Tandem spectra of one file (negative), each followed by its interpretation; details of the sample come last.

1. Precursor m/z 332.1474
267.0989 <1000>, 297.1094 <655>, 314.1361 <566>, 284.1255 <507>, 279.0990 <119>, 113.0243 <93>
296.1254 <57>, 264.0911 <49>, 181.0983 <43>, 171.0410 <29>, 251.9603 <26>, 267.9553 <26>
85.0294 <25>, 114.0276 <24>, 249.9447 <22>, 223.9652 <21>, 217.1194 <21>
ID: Likely formula C13H23N3O7 ([M-H]-, ion C13H22N3O7-). Likely class: Polypeptides. CE 20.
Peaks:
- 113.0243 C5H5O3-
- 181.0983 C9H13N2O2-
- 267.0989 C12H15N2O5-
- 279.0990 C13H15N2O5-
- 284.1255 C12H18N3O5-
- 296.1254 C13H18N3O5-
- 297.1094 C13H17N2O6-
- 314.1361 C13H20N3O6-

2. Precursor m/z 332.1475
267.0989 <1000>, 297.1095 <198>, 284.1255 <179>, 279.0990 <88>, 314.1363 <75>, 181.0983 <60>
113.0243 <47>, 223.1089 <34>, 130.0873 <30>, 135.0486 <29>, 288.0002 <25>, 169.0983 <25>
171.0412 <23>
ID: Likely formula C13H23N3O7 ([M-H]-, ion C13H22N3O7-). Likely class: Polypeptides. CE 25.
Peaks:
- 113.0243 C5H5O3-
- 181.0983 C9H13N2O2-
- 267.0989 C12H15N2O5-
- 279.0990 C13H15N2O5-
- 284.1255 C12H18N3O5-
- 297.1095 C13H17N2O6-
- 314.1363 C13H20N3O6-

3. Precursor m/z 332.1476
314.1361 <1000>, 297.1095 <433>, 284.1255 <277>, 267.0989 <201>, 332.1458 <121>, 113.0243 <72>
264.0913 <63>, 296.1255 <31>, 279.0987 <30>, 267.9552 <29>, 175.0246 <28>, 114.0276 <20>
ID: Likely formula C13H23N3O7 ([M-H]-, ion C13H22N3O7-). Likely class: Polypeptides. CE 15.
Peaks:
- 113.0243 C5H5O3-
- 267.0989 C12H15N2O5-
- 284.1255 C12H18N3O5-
- 297.1095 C13H17N2O6-
- 314.1361 C13H20N3O6-
- 332.1458 C13H22N3O7- precursor

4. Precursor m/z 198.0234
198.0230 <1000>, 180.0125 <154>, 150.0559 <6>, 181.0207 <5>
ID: Likely formula C8H9NO3S ([M-H]-, ion C8H8NO3S-). CE 10.
Peaks:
- 180.0125 C8H6NO2S-
- 198.0230 C8H8NO3S- precursor

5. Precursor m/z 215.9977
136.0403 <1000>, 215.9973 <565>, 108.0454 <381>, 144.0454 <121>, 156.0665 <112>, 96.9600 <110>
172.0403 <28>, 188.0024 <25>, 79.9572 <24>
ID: Likely formula C7H7NO5S ([M-H]-, ion C7H6NO5S-). Likely class: Organic sulfuric acids and derivatives. CE 20.
Chance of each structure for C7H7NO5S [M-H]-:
- (2-formamidophenyl) hydrogen sulfate, O=CNc1ccccc1OS(=O)(=O)O, p=0.22
- O=CNc1cccc(OS(=O)(=O)O)c1 (in silico), p=0.06
- none of these, p=0.72
Peaks:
- 96.9600 HO4S-
- 108.0454 C6H6NO-
- 136.0403 C7H6NO2-
- 215.9973 C7H6NO5S- precursor

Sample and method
Source given for the study: Homo sapiens
Data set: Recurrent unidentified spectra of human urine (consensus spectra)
